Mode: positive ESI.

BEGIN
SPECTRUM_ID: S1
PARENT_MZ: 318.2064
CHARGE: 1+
1. 79.0548 ... 61 [C6H7+]
2. 81.0706 ... 71 [C6H9+]
3. 88.0763 ... 166
4. 95.0860 ... 47 [C7H11+]
5. 109.0653 ... 90 [C7H9O+]
6. 118.0866 ... 77
7. 119.0860 ... 62 [C9H11+]
8. 122.0814 ... 147
9. 125.0599 ... 59 [C7H9O2+]
10. 133.1016 ... 48 [C10H13+]
11. 135.0443 ... 131 [C8H7O2+]
12. 153.0549 ... 75 [C8H9O3+]
13. 153.0910 ... 139 [C9H13O2+]
14. 157.1011 ... 64 [C12H13+]
15. 163.0755 ... 56 [C10H11O2+]
16. 171.1170 ... 211 [C13H15+]
17. 173.1325 ... 84 [C13H17+]
18. 181.0859 ... 159 [C10H13O3+]
19. 185.0961 ... 86 [C13H13O+]
20. 186.1043 ... 82
21. 191.1432 ... 76 [C13H19O+]
22. 199.0961 ... 87
23. 199.1120 ... 142 [C14H15O+]
24. 209.0809 ... 88
25. 223.1694 ... 62 [C14H23O2+]
26. 227.1068 ... 62
27. 227.1281 ... 103
28. 241.1225 ... 54 [C16H17O2+]
29. 241.1588 ... 75 [C17H21O+]
30. 255.1224 ... 286
31. 255.1739 ... 82
32. 258.1566 ... 58
33. 270.2792 ... 842
34. 283.1694 ... 999 [C19H23O2+]
35. 300.2894 ... 65
36. 301.1793 ... 233
END
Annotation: Ion C19H28NO3+, likely [M+NH4]+ of C19H24O3; structure open. tR 582 s.

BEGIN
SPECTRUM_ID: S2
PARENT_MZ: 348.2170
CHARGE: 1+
1. 83.0499 ... 40 [C5H7O+]
2. 89.0603 ... 44
3. 93.0705 ... 29 [C7H9+]
4. 95.0860 ... 35 [C7H11+]
5. 101.0602 ... 53 [C5H9O2+]
6. 105.0704 ... 259 [C8H9+]
7. 107.0860 ... 39 [C8H11+]
8. 111.0445 ... 183 [C6H7O2+]
9. 115.0757 ... 66 [C6H11O2+]
10. 119.0859 ... 34 [C9H11+]
11. 121.0650 ... 115 [C8H9O+]
12. 129.0549 ... 107 [C6H9O3+]
13. 133.0863 ... 30
14. 133.1016 ... 31 [C10H13+]
15. 135.1170 ... 52 [C10H15+]
16. 143.0705 ... 81 [C7H11O3+]
17. 147.0656 ... 37 [C6H11O4+]
18. 153.1276 ... 71 [C10H17O+]
19. 157.1011 ... 41 [C12H13+]
20. 161.0810 ... 71 [C7H13O4+]
21. 165.0911 ... 89 [C10H13O2+]
22. 185.1530 ... 32
23. 190.1221 ... 45
24. 220.1333 ... 95 [C13H18NO2+]
25. 227.1274 ... 182 [C12H19O4+]
26. 267.1745 ... 80 [C19H23O+]
27. 271.1691 ... 37 [C18H23O2+]
28. 285.1844 ... 101
29. 288.1967 ... 49 [C18H26NO2+]
30. 313.1783 ... 134
31. 316.1617 ... 31
32. 320.2223 ... 61 [C19H30NO3+]
33. 330.2078 ... 64 [C20H28NO3+]
34. 331.1538 ... 29
35. 331.1893 ... 157
36. 348.2175 ... 999 [C20H30NO4+ precursor]
END
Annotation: The ion is C20H30NO4+. tR 580 s.

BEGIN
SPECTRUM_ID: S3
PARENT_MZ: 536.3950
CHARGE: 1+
1. 81.0706 ... 147 [C6H9+]
2. 93.0706 ... 122 [C7H9+]
3. 95.0497 ... 125 [C6H7O+]
4. 95.0860 ... 194 [C7H11+]
5. 98.0972 ... 93 [C6H12N+]
6. 105.0705 ... 126 [C8H9+]
7. 107.0859 ... 174 [C8H11+]
8. 109.0654 ... 132 [C7H9O+]
9. 109.1015 ... 187 [C8H13+]
10. 119.0860 ... 146 [C9H11+]
11. 121.0654 ... 89 [C8H9O+]
12. 121.1015 ... 135 [C9H13+]
13. 123.0808 ... 137 [C8H11O+]
14. 133.1014 ... 160 [C10H13+]
15. 135.0807 ... 100 [C9H11O+]
16. 135.1172 ... 92 [C10H15+]
17. 137.0964 ... 102 [C9H13O+]
18. 145.1013 ... 112 [C11H13+]
19. 147.1171 ... 93 [C11H15+]
20. 151.0759 ... 107 [C9H11O2+]
21. 155.0706 ... 102 [C8H11O3+]
22. 159.0809 ... 93 [C11H11O+]
23. 159.1175 ... 108 [C12H15+]
24. 161.0968 ... 117 [C11H13O+]
25. 171.1175 ... 116 [C13H15+]
26. 173.0966 ... 92 [C12H13O+]
27. 173.1331 ... 89 [C13H17+]
28. 175.1126 ... 97 [C12H15O+]
29. 177.0919 ... 95 [C11H13O2+]
30. 187.0968 ... 152 [C9H15O4+]
31. 199.1121 ... 122 [C14H15O+]
32. 211.1122 ... 90 [C15H15O+]
33. 482.3634 ... 285 [C31H48NO3+]
34. 500.3730 ... 758 [C31H50NO4+]
35. 518.3843 ... 591 [C31H52NO5+]
36. 536.3945 ... 999 [C31H54NO6+ precursor]
END
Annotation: Ion C31H54NO6+, likely [M+H]+ of C31H53NO6; structure open. tR 576 s.

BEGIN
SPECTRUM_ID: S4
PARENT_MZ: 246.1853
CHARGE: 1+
1. 79.0549 ... 13
2. 81.0707 ... 16
3. 83.0862 ... 41 [C6H11+]
4. 95.0861 ... 116 [C7H11+]
5. 98.0606 ... 23
6. 100.0762 ... 21
7. 105.0703 ... 999 [C8H9+]
8. 109.1016 ... 205 [C8H13+]
9. 119.0494 ... 10
10. 119.0858 ... 440 [C9H11+]
11. 131.0857 ... 65 [C10H11+]
12. 133.1012 ... 25
13. 137.0964 ... 13
14. 143.0853 ... 11
15. 145.1013 ... 115 [C11H13+]
16. 154.1225 ... 10
17. 155.0856 ... 14
18. 157.1014 ... 20
19. 159.1167 ... 20
20. 169.1012 ... 77 [C13H13+]
21. 173.1328 ... 12
22. 183.1170 ... 28
23. 185.1329 ... 21
24. 187.1483 ... 33
25. 196.1247 ... 30
26. 201.1639 ... 76 [C15H21+]
27. 211.1482 ... 99 [C16H19+]
28. 229.1588 ... 230 [C16H21O+]
29. 246.1851 ... 205 [C16H24NO+ precursor]
END
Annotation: The ion is C16H24NO+. tR 584 s.

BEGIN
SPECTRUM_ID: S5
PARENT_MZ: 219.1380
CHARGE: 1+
1. 81.0704 ... 49 [C6H9+]
2. 91.0546 ... 82 [C7H7+]
3. 93.0705 ... 72 [C7H9+]
4. 95.0858 ... 64 [C7H11+]
5. 105.0703 ... 133 [C8H9+]
6. 107.0861 ... 88 [C8H11+]
7. 117.0700 ... 84 [C9H9+]
8. 119.0860 ... 140 [C9H11+]
9. 121.1018 ... 96 [C9H13+]
10. 131.0859 ... 278 [C10H11+]
11. 133.1012 ... 123 [C10H13+]
12. 135.0807 ... 95 [C9H11O+]
13. 137.0600 ... 53 [C8H9O2+]
14. 145.0648 ... 64 [C10H9O+]
15. 145.1012 ... 274 [C11H13+]
16. 147.1169 ... 52 [C11H15+]
17. 149.0600 ... 57 [C9H9O2+]
18. 149.0963 ... 73 [C10H13O+]
19. 157.1011 ... 50 [C12H13+]
20. 159.0806 ... 184 [C11H11O+]
21. 159.1169 ... 402 [C12H15+]
22. 161.0958 ... 48 [C11H13O+]
23. 161.1326 ... 114
24. 163.0751 ... 88 [C10H11O2+]
25. 163.1116 ... 50 [C11H15O+]
26. 173.0963 ... 97 [C12H13O+]
27. 173.1326 ... 585 [C13H17+]
28. 177.0913 ... 102 [C11H13O2+]
29. 177.1273 ... 78 [C12H17O+]
30. 187.1115 ... 64
31. 191.1066 ... 77 [C12H15O2+]
32. 191.1431 ... 108 [C13H19O+]
33. 201.0910 ... 50
34. 201.1276 ... 303 [C14H17O+]
35. 201.1638 ... 60
36. 219.1380 ... 999 [C14H19O2+ precursor]
END
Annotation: Level 3: related to the [M+H-H2O]+ ion of parthenolide, C=C1C(=O)OC2C1CCC(C)=CCCC1(C)OC21, with -C (-12.0000 Da). Ion formula C14H19O2+. The link is tentative. tR 576 s.

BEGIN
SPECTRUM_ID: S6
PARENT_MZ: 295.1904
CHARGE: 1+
1. 81.0706 ... 31
2. 83.0498 ... 41 [C5H7O+]
3. 83.0863 ... 108 [C6H11+]
4. 85.0291 ... 732 [C4H5O2+]
5. 95.0860 ... 43 [C7H11+]
6. 101.0238 ... 310 [C4H5O3+]
7. 105.0703 ... 31
8. 107.0860 ... 50 [C8H11+]
9. 109.1017 ... 37
10. 111.0810 ... 27
11. 119.0859 ... 70 [C9H11+]
12. 121.1015 ... 85 [C9H13+]
13. 133.1014 ... 143 [C10H13+]
14. 135.0807 ... 35
15. 135.1172 ... 36
16. 137.0599 ... 72 [C8H9O2+]
17. 137.0962 ... 42 [C9H13O+]
18. 139.1119 ... 227 [C9H15O+]
19. 145.1016 ... 29
20. 147.1169 ... 66 [C11H15+]
21. 149.0959 ... 29
22. 157.1013 ... 40 [C12H13+]
23. 159.1170 ... 30
24. 161.0963 ... 141 [C11H13O+]
25. 165.0550 ... 112 [C9H9O3+]
26. 175.1119 ... 329 [C12H15O+]
27. 179.1068 ... 82 [C11H15O2+]
28. 193.1225 ... 280 [C12H17O2+]
29. 195.1746 ... 48 [C13H23O+]
30. 203.1068 ... 160
31. 217.1588 ... 28
32. 221.1173 ... 999 [C13H17O3+]
33. 239.1277 ... 235 [C13H19O4+]
34. 249.1855 ... 61 [C16H25O2+]
35. 277.1810 ... 60 [C17H25O3+]
36. 295.1936 ... 220 [C17H27O4+ precursor]
END
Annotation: Ion C17H27O4+, likely [M+H]+ of C17H26O4; structure open. tR 576 s.

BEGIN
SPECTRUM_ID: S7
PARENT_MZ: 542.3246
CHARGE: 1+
1. 79.0550 ... 27
2. 81.0705 ... 32
3. 86.0971 ... 205 [C5H12N+]
4. 91.0548 ... 29
5. 93.0705 ... 37
6. 95.0498 ... 43 [C6H7O+]
7. 95.0860 ... 51 [C7H11+]
8. 99.0446 ... 30
9. 104.1074 ... 738 [C5H14NO+]
10. 105.0703 ... 34
11. 107.0860 ... 40
12. 109.0652 ... 46 [C7H9O+]
13. 109.1016 ... 43 [C8H13+]
14. 111.0445 ... 29
15. 117.0704 ... 26
16. 119.0859 ... 41 [C9H11+]
17. 121.1015 ... 36
18. 123.0809 ... 37
19. 125.0001 ... 122 [C2H6O4P+]
20. 131.0707 ... 40 [C6H11O3+]
21. 131.0857 ... 39
22. 133.1013 ... 36
23. 135.1168 ... 27
24. 137.0963 ... 27
25. 139.0755 ... 26
26. 143.0860 ... 26
27. 145.0861 ... 100 [C7H13O3+]
28. 145.1013 ... 35
29. 157.1014 ... 33
30. 161.0963 ... 26
31. 173.0965 ... 36
32. 175.1125 ... 31
33. 182.1547 ... 29
34. 184.0735 ... 999 [C5H15NO4P+]
35. 524.3201 ... 56
36. 542.3282 ... 123 [C28H49NO7P+ precursor]
END
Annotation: LPC 20:5, C28H48NO7P, [M+H]+; lysophosphatidylcholine by its class-specific fragments. Double-bond position and branching are not determined. tR 587 s.

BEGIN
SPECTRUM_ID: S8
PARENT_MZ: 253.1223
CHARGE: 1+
1. 91.0548 ... 21
2. 105.0339 ... 59 [C7H5O+]
3. 119.0858 ... 26
4. 175.0754 ... 890 [C11H11O2+]
5. 178.0776 ... 29
6. 193.1013 ... 35
7. 203.1430 ... 11
8. 207.0805 ... 113 [C15H11O+]
9. 211.1117 ... 16
10. 217.1014 ... 11
11. 219.0806 ... 18
12. 220.0883 ... 50
13. 221.1537 ... 22
14. 235.1117 ... 999 [C17H15O+]
15. 253.1222 ... 594 [C17H17O2+ precursor]
END
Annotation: The ion is C17H17O2+. tR 586 s.

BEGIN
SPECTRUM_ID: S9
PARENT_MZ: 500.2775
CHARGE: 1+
1. 79.0550 ... 244 [C6H7+]
2. 81.0705 ... 240 [C6H9+]
3. 91.0549 ... 306 [C7H7+]
4. 93.0705 ... 312 [C7H9+]
5. 95.0497 ... 68 [C6H7O+]
6. 95.0862 ... 229 [C7H11+]
7. 97.0653 ... 82 [C6H9O+]
8. 105.0704 ... 205 [C8H9+]
9. 107.0861 ... 213 [C8H11+]
10. 109.0653 ... 57 [C7H9O+]
11. 109.1017 ... 120 [C8H13+]
12. 117.0702 ... 176 [C9H9+]
13. 119.0858 ... 243 [C9H11+]
14. 121.1015 ... 150 [C9H13+]
15. 123.0806 ... 53 [C8H11O+]
16. 129.0549 ... 143 [C6H9O3+]
17. 129.0698 ... 86 [C10H9+]
18. 131.0858 ... 209 [C10H11+]
19. 133.1014 ... 166 [C10H13+]
20. 135.0805 ... 57 [C9H11O+]
21. 135.1168 ... 58 [C10H15+]
22. 143.0857 ... 72 [C11H11+]
23. 145.1013 ... 163 [C11H13+]
24. 147.1171 ... 111 [C11H15+]
25. 155.0860 ... 50 [C12H11+]
26. 157.1012 ... 107 [C12H13+]
27. 159.1171 ... 112 [C12H15+]
28. 161.1329 ... 55 [C12H17+]
29. 169.1019 ... 59 [C13H13+]
30. 171.1168 ... 84 [C13H15+]
31. 173.1325 ... 91 [C13H17+]
32. 183.1175 ... 60 [C14H15+]
33. 185.1327 ... 62 [C14H17+]
34. 197.1334 ... 57 [C15H17+]
35. 201.1637 ... 102 [C15H21+]
36. 359.2584 ... 999 [C23H35O3+]
END
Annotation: Fragments are those of a lysophosphatidylethanolamine. Mass fits LPE 20:5, C25H42NO7P, as [M+H]+. tR 580 s.

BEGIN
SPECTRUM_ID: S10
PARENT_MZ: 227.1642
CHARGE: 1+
1. 79.0550 ... 125 [C6H7+]
2. 81.0706 ... 219 [C6H9+]
3. 83.0862 ... 247 [C6H11+]
4. 93.0705 ... 250 [C7H9+]
5. 95.0861 ... 419 [C7H11+]
6. 97.0652 ... 141 [C6H9O+]
7. 99.0809 ... 123 [C6H11O+]
8. 107.0859 ... 260 [C8H11+]
9. 109.1015 ... 252 [C8H13+]
10. 111.0809 ... 138 [C7H11O+]
11. 121.1015 ... 471 [C9H13+]
12. 123.1169 ... 140 [C9H15+]
13. 125.0600 ... 114 [C7H9O2+]
14. 125.0963 ... 142 [C8H13O+]
15. 127.0756 ... 121 [C7H11O2+]
16. 131.0856 ... 213 [C10H11+]
17. 135.1170 ... 216 [C10H15+]
18. 139.0754 ... 763 [C8H11O2+]
19. 147.0805 ... 176 [C10H11O+]
20. 149.1325 ... 310 [C11H17+]
21. 151.1118 ... 157 [C10H15O+]
22. 151.1481 ... 145 [C11H19+]
23. 153.0913 ... 152 [C9H13O2+]
24. 153.1274 ... 144 [C10H17O+]
25. 157.1011 ... 114 [C12H13+]
26. 171.0806 ... 129
27. 181.1016 ... 125
28. 181.1590 ... 112 [C12H21O+]
29. 185.0960 ... 138
30. 186.1852 ... 123
31. 191.1432 ... 168 [C13H19O+]
32. 191.1797 ... 144
33. 199.1125 ... 162
34. 209.0983 ... 143
35. 209.1534 ... 999 [C13H21O2+]
36. 227.1645 ... 516 [C13H23O3+ precursor]
END
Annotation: The ion is C13H23O3+. tR 585 s.

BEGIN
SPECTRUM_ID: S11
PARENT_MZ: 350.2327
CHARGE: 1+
1. 81.0706 ... 107 [C6H9+]
2. 84.0815 ... 52
3. 93.0702 ... 52 [C7H9+]
4. 95.0862 ... 59 [C7H11+]
5. 105.0704 ... 97 [C8H9+]
6. 107.0861 ... 67 [C8H11+]
7. 113.0600 ... 68 [C6H9O2+]
8. 119.0860 ... 90 [C9H11+]
9. 133.1013 ... 69 [C10H13+]
10. 145.1013 ... 52 [C11H13+]
11. 157.1016 ... 58 [C12H13+]
12. 159.1167 ... 62 [C12H15+]
13. 171.1168 ... 72 [C13H15+]
14. 173.1328 ... 152 [C13H17+]
15. 185.1325 ... 74 [C14H17+]
16. 187.1487 ... 80 [C14H19+]
17. 197.1328 ... 48
18. 201.1278 ... 65 [C14H17O+]
19. 203.1432 ... 49 [C14H19O+]
20. 213.1276 ... 172
21. 214.1355 ... 58
22. 215.1433 ... 255 [C15H19O+]
23. 227.1423 ... 51
24. 241.1223 ... 58
25. 255.1746 ... 132 [C18H23O+]
26. 269.1899 ... 178 [C19H25O+]
27. 273.1492 ... 55 [C17H21O3+]
28. 273.1848 ... 91 [C18H25O2+]
29. 287.2004 ... 188 [C19H27O2+]
30. 297.1851 ... 444 [C20H25O2+]
31. 301.1430 ... 52
32. 315.1612 ... 64
33. 315.1955 ... 999 [C20H27O3+]
34. 333.1695 ... 92
35. 333.2058 ... 607 [C20H29O4+]
36. 350.2341 ... 186 [C20H32NO4+ precursor]
END
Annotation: The ion is C20H32NO4+. tR 571 s.

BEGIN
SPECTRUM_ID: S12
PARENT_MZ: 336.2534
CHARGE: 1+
1. 95.0861 ... 76 [C7H11+]
2. 107.0862 ... 82 [C8H11+]
3. 109.1017 ... 121 [C8H13+]
4. 119.0858 ... 114 [C9H11+]
5. 121.1013 ... 155 [C9H13+]
6. 129.0185 ... 960
7. 133.1013 ... 73 [C10H13+]
8. 135.1167 ... 109 [C10H15+]
9. 139.1120 ... 83 [C9H15O+]
10. 143.0340 ... 261
11. 145.1013 ... 79 [C11H13+]
12. 159.1166 ... 97 [C12H15+]
13. 173.1329 ... 71 [C13H17+]
14. 181.1224 ... 74 [C11H17O2+]
15. 185.0811 ... 480
16. 185.1325 ... 77
17. 199.1481 ... 144
18. 213.1637 ... 88
19. 217.1045 ... 82
20. 227.1440 ... 92
21. 235.1693 ... 190 [C15H23O2+]
22. 241.1596 ... 77 [C17H21O+]
23. 245.1535 ... 102
24. 259.1327 ... 101
25. 259.1720 ... 146
26. 259.2049 ... 105
27. 273.1848 ... 277 [C18H25O2+]
28. 283.1692 ... 79
29. 283.2059 ... 338 [C20H27O+]
30. 287.1643 ... 90
31. 301.1801 ... 252
32. 301.2164 ... 999 [C20H29O2+]
33. 319.1527 ... 123
34. 319.1904 ... 312
35. 319.2272 ... 842 [C20H31O3+]
36. 336.2530 ... 479 [C20H34NO3+ precursor]
END
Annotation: Ion C20H34NO3+, likely [M+NH4]+ of C20H30O3; structure open. tR 582 s.

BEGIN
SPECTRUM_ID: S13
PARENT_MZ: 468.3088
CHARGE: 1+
1. 81.0705 ... 80 [C6H9+]
2. 83.0499 ... 57 [C5H7O+]
3. 86.0971 ... 170 [C5H12N+]
4. 93.0705 ... 88 [C7H9+]
5. 95.0497 ... 68 [C6H7O+]
6. 95.0861 ... 82 [C7H11+]
7. 99.0446 ... 56 [C5H7O2+]
8. 104.1075 ... 818 [C5H14NO+]
9. 107.0859 ... 120 [C8H11+]
10. 109.0655 ... 91 [C7H9O+]
11. 109.1016 ... 93 [C8H13+]
12. 119.0859 ... 111 [C9H11+]
13. 121.1016 ... 67 [C9H13+]
14. 123.0808 ... 66 [C8H11O+]
15. 124.9998 ... 78 [C2H6O4P+]
16. 131.0857 ... 67 [C10H11+]
17. 133.1014 ... 84 [C10H13+]
18. 135.0805 ... 63 [C9H11O+]
19. 137.0964 ... 55 [C9H13O+]
20. 145.1009 ... 83 [C11H13+]
21. 159.1171 ... 61 [C12H15+]
22. 169.1016 ... 65 [C13H13+]
23. 171.1167 ... 62 [C13H15+]
24. 177.0914 ... 60 [C11H13O2+]
25. 184.0735 ... 999 [C5H15NO4P+]
26. 225.1283 ... 65 [C16H17O+]
27. 267.1383 ... 57
28. 313.1806 ... 61
29. 323.1641 ... 56
30. 341.1753 ... 112
31. 369.1700 ... 61
32. 401.1941 ... 94
33. 419.2140 ... 78
34. 433.2202 ... 58
35. 450.2995 ... 90 [C22H45NO6P+]
36. 468.3126 ... 133 [C22H47NO7P+ precursor]
END
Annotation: Level 3: LPC 14:0 | C22H46NO7P | [M+H]+. tR 584 s.

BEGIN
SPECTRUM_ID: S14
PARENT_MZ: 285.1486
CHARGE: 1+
1. 81.0704 ... 47 [C6H9+]
2. 83.0498 ... 44 [C5H7O+]
3. 93.0704 ... 37
4. 95.0861 ... 64 [C7H11+]
5. 105.0704 ... 44 [C8H9+]
6. 107.0858 ... 42 [C8H11+]
7. 109.1016 ... 53 [C8H13+]
8. 119.0857 ... 56 [C9H11+]
9. 121.1013 ... 37
10. 133.1010 ... 51 [C10H13+]
11. 145.1012 ... 30
12. 147.1170 ... 35
13. 157.1013 ... 47 [C12H13+]
14. 159.0806 ... 31
15. 159.1168 ... 35
16. 165.0549 ... 31
17. 169.1012 ... 43 [C13H13+]
18. 175.1127 ... 33
19. 183.1169 ... 51 [C14H15+]
20. 187.1124 ... 31
21. 193.1223 ... 69 [C12H17O2+]
22. 197.1325 ... 66 [C15H17+]
23. 201.0909 ... 38
24. 211.1123 ... 45 [C15H15O+]
25. 211.1485 ... 34
26. 225.0910 ... 42 [C15H13O2+]
27. 225.1282 ... 99 [C16H17O+]
28. 225.1644 ... 31
29. 226.2530 ... 74
30. 229.0860 ... 999 [C14H13O3+]
31. 239.1430 ... 55 [C17H19O+]
32. 243.1378 ... 35
33. 257.1541 ... 34
34. 267.1387 ... 79 [C18H19O2+]
35. 267.1693 ... 41
36. 285.1481 ... 252 [C18H21O3+ precursor]
END
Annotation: The ion is C18H21O3+. tR 575 s.

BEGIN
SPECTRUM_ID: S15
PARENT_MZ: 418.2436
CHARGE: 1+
1. 83.0497 ... 69 [C5H7O+]
2. 101.0601 ... 129 [C5H9O2+]
3. 109.1015 ... 10
4. 111.0443 ... 347 [C6H7O2+]
5. 129.0547 ... 238 [C6H9O3+]
6. 137.0961 ... 23
7. 147.0652 ... 88 [C6H11O4+]
8. 165.0910 ... 29
9. 183.1016 ... 92 [C10H15O3+]
10. 201.1120 ... 821 [C10H17O4+]
11. 255.1588 ... 74 [C14H23O4+]
12. 273.1694 ... 95 [C14H25O5+]
13. 401.2169 ... 999 [C20H33O8+]
END
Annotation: The ion is C20H36NO8+. Likely class: Carboxylic acids and derivatives. tR 583 s.

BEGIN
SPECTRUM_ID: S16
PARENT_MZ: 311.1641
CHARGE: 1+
1. 209.1334 ... 28
2. 219.1170 ... 11
3. 223.1126 ... 17
4. 224.1199 ... 13
5. 233.1344 ... 14
6. 237.1275 ... 999 [C17H17O+]
7. 251.1433 ... 40 [C18H19O+]
8. 261.1280 ... 11
9. 279.1380 ... 267 [C19H19O2+]
10. 296.1404 ... 35
11. 311.1644 ... 121 [C20H23O3+ precursor]
END
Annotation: The ion is C20H23O3+. tR 579 s.

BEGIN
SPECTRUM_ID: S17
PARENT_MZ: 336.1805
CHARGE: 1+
1. 93.0705 ... 72 [C7H9+]
2. 95.0861 ... 62 [C7H11+]
3. 107.0860 ... 60 [C8H11+]
4. 109.1017 ... 80 [C8H13+]
5. 119.0860 ... 61 [C9H11+]
6. 121.1014 ... 85 [C9H13+]
7. 133.1017 ... 51 [C10H13+]
8. 145.1015 ... 60 [C11H13+]
9. 157.1014 ... 69 [C12H13+]
10. 159.0808 ... 51 [C11H11O+]
11. 159.1170 ... 73 [C12H15+]
12. 171.1171 ... 98 [C13H15+]
13. 173.0964 ... 54 [C12H13O+]
14. 185.1328 ... 70 [C14H17+]
15. 189.0915 ... 46 [C12H13O2+]
16. 197.1333 ... 47 [C15H17+]
17. 199.1121 ... 134 [C14H15O+]
18. 213.1277 ... 154 [C15H17O+]
19. 215.1438 ... 50 [C15H19O+]
20. 217.1217 ... 78
21. 227.1066 ... 140 [C15H15O2+]
22. 241.1226 ... 147 [C16H17O2+]
23. 255.1741 ... 64
24. 259.1331 ... 170 [C16H19O3+]
25. 259.1694 ... 92 [C17H23O2+]
26. 269.1176 ... 49 [C17H17O3+]
27. 273.1853 ... 195
28. 283.1696 ... 50
29. 287.1281 ... 999 [C17H19O4+]
30. 287.1631 ... 52
31. 301.1804 ... 221
32. 304.1622 ... 47
33. 305.1384 ... 630 [C17H21O5+]
34. 318.1208 ... 45
35. 319.1545 ... 503 [C18H23O5+]
36. 319.1910 ... 247
END
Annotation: Ion C18H26NO5+, likely [M+NH4]+ of C18H22O5; structure open. tR 579 s.

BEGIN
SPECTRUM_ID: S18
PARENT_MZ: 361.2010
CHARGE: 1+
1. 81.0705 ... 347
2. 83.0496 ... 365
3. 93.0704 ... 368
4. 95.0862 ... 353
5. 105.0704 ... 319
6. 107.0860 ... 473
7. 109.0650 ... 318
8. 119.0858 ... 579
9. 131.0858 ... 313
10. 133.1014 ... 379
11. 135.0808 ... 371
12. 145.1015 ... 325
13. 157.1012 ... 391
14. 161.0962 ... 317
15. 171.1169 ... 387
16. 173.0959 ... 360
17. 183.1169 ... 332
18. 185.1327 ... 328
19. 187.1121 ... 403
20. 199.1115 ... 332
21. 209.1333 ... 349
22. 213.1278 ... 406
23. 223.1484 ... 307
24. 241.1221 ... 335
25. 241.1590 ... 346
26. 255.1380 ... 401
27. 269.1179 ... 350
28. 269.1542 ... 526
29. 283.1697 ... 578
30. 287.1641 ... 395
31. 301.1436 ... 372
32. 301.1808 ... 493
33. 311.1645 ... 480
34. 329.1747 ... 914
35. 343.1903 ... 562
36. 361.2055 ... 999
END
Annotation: No confident match or formula. tR 586 s.

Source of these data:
Source given for the study: environmental samples
Acquired on: Q Exactive
Preparation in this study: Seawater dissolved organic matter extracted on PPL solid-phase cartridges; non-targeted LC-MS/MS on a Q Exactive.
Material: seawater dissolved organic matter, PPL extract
Extract: PPL solid-phase extraction
Setting: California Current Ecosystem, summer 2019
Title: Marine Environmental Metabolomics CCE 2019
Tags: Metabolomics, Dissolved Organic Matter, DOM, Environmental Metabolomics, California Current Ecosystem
